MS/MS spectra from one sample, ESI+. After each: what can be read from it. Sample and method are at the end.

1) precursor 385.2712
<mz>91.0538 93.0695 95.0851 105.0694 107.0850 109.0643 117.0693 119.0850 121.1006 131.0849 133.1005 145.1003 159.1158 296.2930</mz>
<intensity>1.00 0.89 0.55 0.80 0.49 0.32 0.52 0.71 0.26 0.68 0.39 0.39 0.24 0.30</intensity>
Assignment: Main product ions: 131.0849 C10H11+, 119.0850 C9H11+, 105.0694 C8H9+, 95.0851 C7H11+, 93.0695 C7H9+, 91.0538 C7H7+. Ion formula C25H37O3+; adduct and structure open. (p = 1.00). RT = 32.3 min

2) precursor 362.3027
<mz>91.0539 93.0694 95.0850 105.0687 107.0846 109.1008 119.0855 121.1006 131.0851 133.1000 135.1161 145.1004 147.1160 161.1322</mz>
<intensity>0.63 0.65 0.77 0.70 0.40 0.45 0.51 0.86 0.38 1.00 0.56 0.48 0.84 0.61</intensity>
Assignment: Fragments: 147.1160 C11H15+, 133.1000 C10H13+, 121.1006 C9H13+. Ion formula C23H40NO2+; adduct and structure open. (p = 0.99). RT = 32.4 min

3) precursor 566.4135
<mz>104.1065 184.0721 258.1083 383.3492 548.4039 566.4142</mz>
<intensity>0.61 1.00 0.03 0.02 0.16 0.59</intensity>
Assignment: Fragment formulas: 184.0721 C5H15NO4P+, 104.1065 C5H14NO+. Level 3: LPC 21:0 | C29H60NO7P | [M+H]+. RT = 32.6 min

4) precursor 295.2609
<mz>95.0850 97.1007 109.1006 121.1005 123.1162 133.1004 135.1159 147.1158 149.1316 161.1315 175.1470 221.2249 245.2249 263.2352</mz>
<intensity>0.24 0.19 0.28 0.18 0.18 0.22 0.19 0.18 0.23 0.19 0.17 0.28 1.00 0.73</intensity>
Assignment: Ion formula C19H35O2+; adduct and structure open. Likely class: Fatty Acyls. (p = 1.00). RT = 32.7 min

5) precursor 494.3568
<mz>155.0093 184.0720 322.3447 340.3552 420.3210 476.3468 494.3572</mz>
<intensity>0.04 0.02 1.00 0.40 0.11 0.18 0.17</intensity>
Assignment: [M+H]+ of LPE O-20:1, C25H52NO6P. (p = 0.91). RT = 32.7 min

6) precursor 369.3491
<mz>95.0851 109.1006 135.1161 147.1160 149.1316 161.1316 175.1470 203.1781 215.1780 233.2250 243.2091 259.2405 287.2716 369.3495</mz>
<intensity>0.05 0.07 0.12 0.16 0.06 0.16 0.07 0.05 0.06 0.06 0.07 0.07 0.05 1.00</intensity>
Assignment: Ion formula C27H45+; adduct and structure open. (p = 1.00). RT = 33.7 min

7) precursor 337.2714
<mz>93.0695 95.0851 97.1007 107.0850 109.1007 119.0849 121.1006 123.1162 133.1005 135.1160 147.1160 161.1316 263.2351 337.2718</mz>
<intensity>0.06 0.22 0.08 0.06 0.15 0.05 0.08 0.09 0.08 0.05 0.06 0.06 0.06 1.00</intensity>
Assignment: Fragments: 123.1162 C9H15+, 109.1007 C8H13+, 95.0851 C7H11+. Ion formula C21H37O3+; adduct and structure open. (p = 1.00). RT = 34.0 min

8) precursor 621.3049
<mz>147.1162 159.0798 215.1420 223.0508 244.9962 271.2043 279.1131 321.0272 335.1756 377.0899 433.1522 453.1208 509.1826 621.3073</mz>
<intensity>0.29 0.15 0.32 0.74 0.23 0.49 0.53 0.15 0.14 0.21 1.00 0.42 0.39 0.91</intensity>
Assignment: Fragments: 509.1826 C25H35O7P2+, 453.1208 C21H27O7P2+, 433.1522 C19H31O7P2+, 279.1131 C15H20O3P+, 271.2043 C19H27O+, 223.0508 C11H12O3P+. Likely formula C33H50O7P2 ([M+H]+, ion C33H51O7P2+). (p = 0.95). RT = 35.5 min.
Possible structures for C33H50O7P2 [M+H]+ (probability): CC(C)(C)c1ccc(OP2OCC3(CO2)COP(=O)(Oc2ccc(C(C)(C)C)cc2C(C)(C)C)OC3)c(C(C)(C)C)c1: 0.30; CC(C)(C)c1ccc(OP2(=O)OCC3(CO2)COP(=O)(c2ccc(C(C)(C)C)cc2C(C)(C)C)OC3)c(C(C)(C)C)c1 (in silico): 0.04; something else: 0.66

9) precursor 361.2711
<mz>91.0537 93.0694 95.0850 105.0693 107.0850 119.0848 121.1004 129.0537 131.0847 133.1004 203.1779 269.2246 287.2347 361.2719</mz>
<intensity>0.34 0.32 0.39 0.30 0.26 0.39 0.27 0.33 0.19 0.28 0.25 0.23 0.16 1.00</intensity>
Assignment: Peaks explained: 119.0848 C9H11+, 95.0850 C7H11+, 91.0537 C7H7+. Ion formula C23H37O3+; adduct and structure open. (p = 1.00). RT = 36.0 min

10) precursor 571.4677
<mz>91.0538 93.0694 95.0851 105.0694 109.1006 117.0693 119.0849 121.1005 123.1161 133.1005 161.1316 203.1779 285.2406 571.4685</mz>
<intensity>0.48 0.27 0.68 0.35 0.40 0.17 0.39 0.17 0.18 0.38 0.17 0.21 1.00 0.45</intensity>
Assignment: Ion formula C37H63O4+; adduct and structure open. Likely class: Glycerolipids. (p = 0.98). RT = 36.1 min

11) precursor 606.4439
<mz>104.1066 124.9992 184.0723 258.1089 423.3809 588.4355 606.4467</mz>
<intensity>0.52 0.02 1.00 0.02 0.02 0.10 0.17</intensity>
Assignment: Assigned ions: 588.4355 C32H63NO6P+, 184.0723 C5H15NO4P+, 104.1066 C5H14NO+. lysophosphatidylcholine; LPC 24:1; C32H64NO7P; [M+H]+. RT = 36.1 min

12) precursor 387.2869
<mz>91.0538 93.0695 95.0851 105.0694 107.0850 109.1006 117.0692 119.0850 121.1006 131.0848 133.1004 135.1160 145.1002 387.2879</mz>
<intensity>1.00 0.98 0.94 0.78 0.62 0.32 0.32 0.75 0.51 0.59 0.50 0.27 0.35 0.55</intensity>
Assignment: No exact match. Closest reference: *OCC1CO1 with * = one 20:4 acyl chain ([M+H]+ 361.2737), shifted by +26.0157 (+C2H2). Formula C25H38O3, [M+H]+. Probably C2H2 more (two carbons and a double bond); the site is not known. The link is tentative. RT = 36.3 min

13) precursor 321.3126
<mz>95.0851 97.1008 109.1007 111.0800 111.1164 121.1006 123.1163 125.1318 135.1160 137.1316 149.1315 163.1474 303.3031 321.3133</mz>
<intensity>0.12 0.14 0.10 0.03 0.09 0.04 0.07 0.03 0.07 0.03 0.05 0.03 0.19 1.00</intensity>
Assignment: Fragments: 303.3031 C22H39+, 97.1008 C7H13+, 95.0851 C7H11+. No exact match. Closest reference: Lactobacillic acid, CCCCCCC1CC1CCCCCCCCCC(=O)O ([M+H-H2O]+ 279.2682), shifted by +42.0470 (+C3H6). That gives C22H41O+. RT = 36.5 min

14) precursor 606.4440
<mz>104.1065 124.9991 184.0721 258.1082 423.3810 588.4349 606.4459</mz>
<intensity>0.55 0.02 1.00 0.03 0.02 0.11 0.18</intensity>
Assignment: Assigned ions: 588.4349 C32H63NO6P+, 184.0721 C5H15NO4P+, 104.1065 C5H14NO+. Level 3: LPC 24:1 | C32H64NO7P | [M+H]+. RT = 37.1 min

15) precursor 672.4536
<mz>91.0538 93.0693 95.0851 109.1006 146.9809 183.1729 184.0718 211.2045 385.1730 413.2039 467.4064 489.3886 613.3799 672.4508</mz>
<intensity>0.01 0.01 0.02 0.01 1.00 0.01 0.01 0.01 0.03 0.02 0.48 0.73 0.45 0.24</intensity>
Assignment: [M+Na]+ of PC 26:0, C34H68NO8P. (p = 0.92). RT = 37.2 min

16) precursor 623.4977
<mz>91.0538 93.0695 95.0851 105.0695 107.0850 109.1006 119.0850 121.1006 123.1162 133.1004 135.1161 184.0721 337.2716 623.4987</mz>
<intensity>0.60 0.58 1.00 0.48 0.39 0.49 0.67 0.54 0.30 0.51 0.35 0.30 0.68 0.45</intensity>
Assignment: Main product ions: 119.0850 C9H11+, 95.0851 C7H11+, 91.0538 C7H7+. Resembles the [M+H-H2O]+ spectrum of DG 36:6 (m/z 595.4721); the precursor differs by +C2H4. Ion formula C41H67O4+. Reads as C2H4 more (chain two carbons longer, or two methyls). Treat the relationship as a lead only. RT = 37.4 min

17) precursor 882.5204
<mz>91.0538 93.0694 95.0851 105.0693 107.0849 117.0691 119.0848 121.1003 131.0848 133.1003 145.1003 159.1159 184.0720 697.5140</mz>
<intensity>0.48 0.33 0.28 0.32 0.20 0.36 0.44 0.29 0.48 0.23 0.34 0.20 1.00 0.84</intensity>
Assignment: Fragments are those of a phosphatidylserine. Mass fits PS 44:11, C50H76NO10P, as [M+H]+. RT = 37.5 min

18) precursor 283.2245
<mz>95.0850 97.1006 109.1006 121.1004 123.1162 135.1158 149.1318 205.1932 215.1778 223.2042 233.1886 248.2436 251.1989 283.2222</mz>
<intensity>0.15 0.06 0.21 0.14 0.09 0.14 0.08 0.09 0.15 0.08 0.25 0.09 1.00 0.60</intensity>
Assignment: Level 3: related to FA 14:1 methyl ester, with +C2H2O (+42.0106 Da). Ion C17H31O3+, neutral C17H30O3. Most simply an acetyl group added, position undetermined. The formula is firmer than the structure. RT = 37.8 min

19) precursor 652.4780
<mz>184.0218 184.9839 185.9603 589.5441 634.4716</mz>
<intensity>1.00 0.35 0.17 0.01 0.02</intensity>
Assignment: Unknown. RT = 37.8 min

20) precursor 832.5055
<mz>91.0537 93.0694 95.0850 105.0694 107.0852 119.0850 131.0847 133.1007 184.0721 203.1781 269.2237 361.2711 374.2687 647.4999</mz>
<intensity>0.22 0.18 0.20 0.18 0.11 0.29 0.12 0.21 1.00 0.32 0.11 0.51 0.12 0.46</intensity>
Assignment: [M+H]+ of PS 40:8, C46H74NO10P (rule-based lipid annotation). RT = 38.3 min

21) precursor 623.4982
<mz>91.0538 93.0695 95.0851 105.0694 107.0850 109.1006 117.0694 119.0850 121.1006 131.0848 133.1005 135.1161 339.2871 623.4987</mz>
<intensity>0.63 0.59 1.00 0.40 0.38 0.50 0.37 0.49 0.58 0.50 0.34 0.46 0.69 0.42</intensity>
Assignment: Likely formula C41H68O5 ([M+H-H2O]+, ion C41H67O4+). (p = 0.95). RT = 38.4 min

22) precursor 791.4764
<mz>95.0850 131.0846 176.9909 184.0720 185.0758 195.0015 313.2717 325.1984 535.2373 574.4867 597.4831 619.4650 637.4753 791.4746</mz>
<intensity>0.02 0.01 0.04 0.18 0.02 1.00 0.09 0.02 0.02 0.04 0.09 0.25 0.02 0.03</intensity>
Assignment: Likely formula C42H73O10P ([M+Na]+, ion C42H73NaO10P+). (p = 0.98). RT = 39.0 min

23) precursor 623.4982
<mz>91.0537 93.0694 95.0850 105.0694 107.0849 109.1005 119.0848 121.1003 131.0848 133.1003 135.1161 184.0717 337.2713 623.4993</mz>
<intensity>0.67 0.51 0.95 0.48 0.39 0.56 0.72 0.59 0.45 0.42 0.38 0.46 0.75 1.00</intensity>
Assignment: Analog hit: DG 36:6 | [M+H-H2O]+ | delta +28.0313 | +C2H4. That gives C41H67O4+. The link is tentative. RT = 39.4 min

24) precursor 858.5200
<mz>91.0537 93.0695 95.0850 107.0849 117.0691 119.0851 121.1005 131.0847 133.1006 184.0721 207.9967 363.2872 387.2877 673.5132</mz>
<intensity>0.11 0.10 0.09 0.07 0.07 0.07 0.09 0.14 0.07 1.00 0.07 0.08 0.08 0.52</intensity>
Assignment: [M+H]+ of PS 42:9, C48H76NO10P (rule-based lipid annotation). RT = 40.0 min

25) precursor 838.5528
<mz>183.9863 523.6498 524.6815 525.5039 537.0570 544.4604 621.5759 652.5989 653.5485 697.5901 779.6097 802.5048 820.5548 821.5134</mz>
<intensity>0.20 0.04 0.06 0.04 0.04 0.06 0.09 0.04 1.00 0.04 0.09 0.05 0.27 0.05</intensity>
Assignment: Assigned ions: 653.5485 C43H73O4+, 621.5759 C40H77O4+. phosphatidylserine; PS 40:5; C46H80NO10P; [M+H]+. RT = 40.4 min

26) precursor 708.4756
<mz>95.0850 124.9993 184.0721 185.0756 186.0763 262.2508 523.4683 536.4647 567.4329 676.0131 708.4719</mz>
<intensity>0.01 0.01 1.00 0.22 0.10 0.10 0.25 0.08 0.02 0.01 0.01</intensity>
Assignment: Fragment formulas: 536.4647 C33H62NO4+, 523.4683 C33H63O4+, 262.2508 C18H32N+, 184.0721 C5H15NO4P+. [M+H]+ of PS 30:0, C36H70NO10P. (p = 0.92). RT = 41.0 min

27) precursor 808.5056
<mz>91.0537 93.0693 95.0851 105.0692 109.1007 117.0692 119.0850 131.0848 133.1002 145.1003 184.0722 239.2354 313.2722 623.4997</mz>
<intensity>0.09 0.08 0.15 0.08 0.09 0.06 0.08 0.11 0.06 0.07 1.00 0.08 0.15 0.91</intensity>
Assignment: Lipid: PS 38:6 (C44H74NO10P, [M+H]+). Only the total of carbons and double bonds is known. RT = 42.1 min

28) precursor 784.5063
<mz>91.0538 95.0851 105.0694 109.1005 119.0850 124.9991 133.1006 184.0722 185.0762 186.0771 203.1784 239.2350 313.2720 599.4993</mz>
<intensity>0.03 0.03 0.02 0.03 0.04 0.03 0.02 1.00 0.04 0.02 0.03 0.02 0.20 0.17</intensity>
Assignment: Main product ions: 599.4993 C39H67O4+, 313.2720 C19H37O3+, 184.0722 C5H15NO4P+. Likely formula C42H74NO10P ([M+H]+, ion C42H75NO10P+). Likely class: Glycerophospholipids. (p = 0.99). RT = 42.4 min

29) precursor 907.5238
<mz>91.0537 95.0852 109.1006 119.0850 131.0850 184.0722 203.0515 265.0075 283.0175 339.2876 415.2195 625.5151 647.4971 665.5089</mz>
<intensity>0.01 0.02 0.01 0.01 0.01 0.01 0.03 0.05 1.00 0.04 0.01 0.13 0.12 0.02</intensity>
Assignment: Likely formula C47H81O13P ([M+Na]+, ion C47H81NaO13P+). Likely class: Glycerophospholipids. (p = 0.98). RT = 42.6 min

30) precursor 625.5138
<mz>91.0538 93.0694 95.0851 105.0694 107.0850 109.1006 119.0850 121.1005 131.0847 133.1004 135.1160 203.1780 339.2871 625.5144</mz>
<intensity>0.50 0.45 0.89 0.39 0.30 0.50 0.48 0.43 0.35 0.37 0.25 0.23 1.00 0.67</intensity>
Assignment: Fragments: 339.2871 C21H39O3+, 95.0851 C7H11+, 91.0538 C7H7+. Ion formula C41H69O4+; adduct and structure open. (p = 0.98). RT = 42.8 min

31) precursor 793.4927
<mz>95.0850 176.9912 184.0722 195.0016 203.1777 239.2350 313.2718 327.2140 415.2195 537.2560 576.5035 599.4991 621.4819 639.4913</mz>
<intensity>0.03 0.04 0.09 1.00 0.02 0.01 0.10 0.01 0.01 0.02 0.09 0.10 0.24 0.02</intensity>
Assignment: Assigned ions: 313.2718 C19H37O3+, 195.0016 C3H9NaO6P+. Likely formula C42H75O10P ([M+Na]+, ion C42H75NaO10P+). (p = 0.96). RT = 43.4 min

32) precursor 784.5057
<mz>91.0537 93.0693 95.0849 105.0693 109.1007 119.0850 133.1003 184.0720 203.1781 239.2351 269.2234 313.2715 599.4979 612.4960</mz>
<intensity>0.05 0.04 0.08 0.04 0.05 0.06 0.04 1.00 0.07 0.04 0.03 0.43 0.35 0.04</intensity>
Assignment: Main product ions: 599.4979 C39H67O4+, 313.2715 C19H37O3+, 203.1781 C15H23+, 119.0850 C9H11+, 109.1007 C8H13+, 95.0849 C7H11+. [M+H]+ of PS 36:4, C42H74NO10P (rule-based lipid annotation). RT = 43.4 min

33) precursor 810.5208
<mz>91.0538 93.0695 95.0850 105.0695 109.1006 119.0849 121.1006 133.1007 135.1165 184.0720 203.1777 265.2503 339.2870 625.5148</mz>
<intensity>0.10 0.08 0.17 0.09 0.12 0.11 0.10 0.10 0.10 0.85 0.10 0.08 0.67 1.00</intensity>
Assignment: PS 38:5, C44H76NO10P, [M+H]+; phosphatidylserine by its class-specific fragments. RT = 44.1 min

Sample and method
Sample origin: Mus musculus
Preparation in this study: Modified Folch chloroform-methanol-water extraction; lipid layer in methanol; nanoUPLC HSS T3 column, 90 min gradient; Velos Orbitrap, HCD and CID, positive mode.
Run details: strain: C57BL/6J; material: lung; method: LC-MS/MS lipidomics, HSS T3 column, Velos Orbitrap, positive mode
Data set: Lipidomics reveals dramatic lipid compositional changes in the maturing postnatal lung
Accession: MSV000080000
